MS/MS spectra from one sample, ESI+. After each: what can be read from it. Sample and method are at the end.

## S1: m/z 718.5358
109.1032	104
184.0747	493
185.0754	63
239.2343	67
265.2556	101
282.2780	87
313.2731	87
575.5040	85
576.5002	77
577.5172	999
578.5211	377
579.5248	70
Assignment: Composition C39H77NO8P+; not identified further. Likely class: Glycerophospholipids. tR 577 s.
Annotated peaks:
  577.5172 C37H69O4+
  576.5002 C36H66NO4+
  575.5040 C37H67O4+
  313.2731 C19H37O3+
  282.2780 C18H36NO+

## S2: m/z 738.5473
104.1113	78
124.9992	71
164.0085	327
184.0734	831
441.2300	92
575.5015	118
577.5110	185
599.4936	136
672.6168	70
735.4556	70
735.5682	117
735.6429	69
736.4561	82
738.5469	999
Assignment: ether phosphatidylcholine; PC O-34:5; C42H76NO7P; [M+H]+. Only the total of carbons and double bonds is known. tR 637 s.
Annotated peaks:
  738.5469 C42H77NO7P+ precursor
  575.5015 C37H67O4+
  184.0734 C5H15NO4P+
  124.9992 C2H6O4P+

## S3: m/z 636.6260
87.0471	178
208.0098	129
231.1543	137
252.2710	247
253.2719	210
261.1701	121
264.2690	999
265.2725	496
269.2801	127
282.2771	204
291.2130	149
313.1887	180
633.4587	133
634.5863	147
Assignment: Fragments are those of a ceramide. Mass fits Cer 18:1;O2/23:0, C41H81NO3, as [M+H]+. tR 657 s.
Annotated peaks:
  282.2771 C18H36NO+
  264.2690 C18H34N+

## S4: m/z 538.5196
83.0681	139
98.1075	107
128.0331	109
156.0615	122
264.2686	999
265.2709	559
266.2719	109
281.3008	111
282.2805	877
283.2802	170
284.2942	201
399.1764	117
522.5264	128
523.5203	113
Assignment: Cer 18:1;O2/16:0, C34H67NO3, [M+H]+; ceramide by its class-specific fragments. tR 562 s.
Annotated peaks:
  284.2942 C18H38NO+
  282.2805 C18H36NO+
  264.2686 C18H34N+

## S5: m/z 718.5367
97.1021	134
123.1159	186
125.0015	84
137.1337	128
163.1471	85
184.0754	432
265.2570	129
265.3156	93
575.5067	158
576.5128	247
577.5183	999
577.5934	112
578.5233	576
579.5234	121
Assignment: Composition C39H77NO8P+; not identified further. tR 485 s.
Annotated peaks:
  578.5233 C33H73NO4P+
  577.5183 C37H69O4+
  576.5128 C33H71NO4P+
  575.5067 C37H67O4+
  184.0754 C12H10NO+
  163.1471 C12H19+
  137.1337 C10H17+
  123.1159 C9H15+
  97.1021 C7H13+

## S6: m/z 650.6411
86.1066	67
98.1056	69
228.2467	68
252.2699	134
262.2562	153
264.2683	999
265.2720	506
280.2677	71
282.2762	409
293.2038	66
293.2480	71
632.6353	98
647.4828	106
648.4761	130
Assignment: Level 3: Cer 18:1;O2/24:0 | C42H83NO3 | [M+H]+. Double-bond positions are not determined. tR 613 s.
Annotated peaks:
  632.6353 C42H82NO2+ (H2O lost)
  293.2480 C19H33O2+
  264.2683 C18H34N+
  252.2699 C17H34N+

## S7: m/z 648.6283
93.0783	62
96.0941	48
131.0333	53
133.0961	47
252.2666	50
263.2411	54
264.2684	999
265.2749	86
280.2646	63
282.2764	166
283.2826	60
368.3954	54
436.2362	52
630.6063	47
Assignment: Level 3: Cer 18:1;O2/24:1 | C42H81NO3 | [M+H]+. Double-bond positions are not determined. tR 657 s.
Annotated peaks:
  280.2646 C18H34NO+
  264.2684 C18H34N+
  252.2666 C17H34N+

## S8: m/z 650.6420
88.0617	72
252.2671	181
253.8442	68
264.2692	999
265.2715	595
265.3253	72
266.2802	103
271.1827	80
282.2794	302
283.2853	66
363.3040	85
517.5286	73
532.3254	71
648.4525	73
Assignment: Head-group and chain ions give ceramide: Cer 18:1;O2/24:0, C42H83NO3, [M+H]+. tR 582 s.
Annotated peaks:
  282.2794 C18H36NO+
  264.2692 C18H34N+
  252.2671 C17H34N+

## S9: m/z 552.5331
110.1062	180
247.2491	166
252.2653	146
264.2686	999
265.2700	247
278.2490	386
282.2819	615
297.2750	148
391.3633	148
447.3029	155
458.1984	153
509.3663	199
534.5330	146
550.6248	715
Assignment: Lipid: Cer 18:1;O2/17:0 (C35H69NO3, [M+H]+). Double-bond positions are not determined. tR 608 s.
Annotated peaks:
  278.2490 C18H32NO+
  264.2686 C18H34N+

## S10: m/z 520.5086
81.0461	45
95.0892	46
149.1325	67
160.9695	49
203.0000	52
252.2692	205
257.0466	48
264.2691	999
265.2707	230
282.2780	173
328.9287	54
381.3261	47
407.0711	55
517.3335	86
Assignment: Fragments are those of a ceramide. Mass fits Cer 18:1;O2/16:0, C34H67NO3, as [M+H-H2O]+. tR 753 s.
Annotated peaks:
  282.2780 C18H36NO+
  264.2691 C18H34N+
  252.2692 C17H34N+
  149.1325 C11H17+

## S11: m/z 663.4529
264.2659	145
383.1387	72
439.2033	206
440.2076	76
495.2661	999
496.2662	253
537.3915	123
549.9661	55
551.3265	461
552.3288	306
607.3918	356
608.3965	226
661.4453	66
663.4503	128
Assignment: [M+H]+ of C42H63O4P. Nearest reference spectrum Tris(2,4-di-tert-butylphenyl)phosphate, CC(C)(C)c1ccc(OP(=O)(Oc2ccc(C(C)(C)C)cc2C(C)(C)C)Oc2ccc(C(C)(C)C)cc2C(C)(C)C)c(C(C)(C)C)c1; the fit is partial, so an isomer is as likely. tR 771 s.
Annotated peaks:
  607.3918 C38H56O4P+ (C4H8 lost)
  551.3265 C34H48O4P+
  495.2661 C30H40O4P+
  439.2033 C26H32O4P+
  383.1387 C22H24O4P+

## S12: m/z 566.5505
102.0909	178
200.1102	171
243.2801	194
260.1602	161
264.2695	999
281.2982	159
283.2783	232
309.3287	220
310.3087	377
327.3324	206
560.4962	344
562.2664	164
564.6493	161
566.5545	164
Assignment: Lipid: Cer 18:1;O2/18:0 (C36H71NO3, [M+H]+). tR 753 s.
Annotated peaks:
  566.5545 C36H72NO3+ precursor
  310.3087 C20H40NO+
  264.2695 C18H34N+
  102.0909 C5H12NO+

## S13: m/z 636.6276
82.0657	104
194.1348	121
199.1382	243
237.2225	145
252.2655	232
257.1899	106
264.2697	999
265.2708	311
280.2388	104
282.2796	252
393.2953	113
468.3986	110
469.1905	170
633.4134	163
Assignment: ceramide; Cer 18:1;O2/23:0; C41H81NO3; [M+H]+. Double-bond positions are not determined. tR 629 s.
Annotated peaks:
  282.2796 C18H36NO+
  264.2697 C18H34N+
  237.2225 C16H29O+
  82.0657 C5H8N+

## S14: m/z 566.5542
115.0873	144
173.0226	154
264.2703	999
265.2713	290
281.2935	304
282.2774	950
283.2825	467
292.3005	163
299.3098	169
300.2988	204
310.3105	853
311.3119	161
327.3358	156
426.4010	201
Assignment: ceramide; Cer 18:1;O2/18:0; C36H71NO3; [M+H]+. tR 601 s.
Annotated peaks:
  310.3105 C20H40NO+
  292.3005 C20H38N+
  282.2774 C18H36NO+
  264.2703 C18H34N+

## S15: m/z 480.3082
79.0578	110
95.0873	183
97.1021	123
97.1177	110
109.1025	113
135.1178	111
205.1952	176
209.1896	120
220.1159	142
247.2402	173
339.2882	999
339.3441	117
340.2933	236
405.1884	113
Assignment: LPE 18:1, C23H46NO7P, [M+H]+; lysophosphatidylethanolamine by its class-specific fragments. tR 405 s.
Annotated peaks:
  339.2882 C21H39O3+
  247.2402 C18H31+
  209.1896 C14H25O+
  205.1952 C15H25+
  135.1178 C10H15+
  109.1025 C8H13+
  97.1021 C7H13+

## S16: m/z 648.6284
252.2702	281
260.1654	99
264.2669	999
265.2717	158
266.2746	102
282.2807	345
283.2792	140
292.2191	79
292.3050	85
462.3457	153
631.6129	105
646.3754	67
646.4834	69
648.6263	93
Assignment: Head-group and chain ions give ceramide: Cer 18:1;O2/24:1, C42H81NO3, [M+H]+. tR 588 s.
Annotated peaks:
  648.6263 C42H82NO3+ precursor
  282.2807 C18H36NO+
  264.2669 C18H34N+
  252.2702 C17H34N+

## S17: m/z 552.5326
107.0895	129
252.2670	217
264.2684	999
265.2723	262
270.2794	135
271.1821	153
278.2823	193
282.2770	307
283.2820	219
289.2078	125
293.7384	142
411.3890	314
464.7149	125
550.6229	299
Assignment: Fragments are those of a ceramide. Mass fits Cer 18:1;O2/17:0, C35H69NO3, as [M+H]+. tR 568 s.
Annotated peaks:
  282.2770 C18H36NO+
  278.2823 C19H36N+
  270.2794 C17H36NO+
  264.2684 C18H34N+
  252.2670 C17H34N+

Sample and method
Study organism: Homo sapiens
Instrument: maXis
Preparation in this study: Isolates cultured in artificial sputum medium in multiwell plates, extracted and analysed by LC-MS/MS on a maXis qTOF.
Sample: medium: artificial sputum medium; material: culture
Project: CF Strains ASM Media
Repository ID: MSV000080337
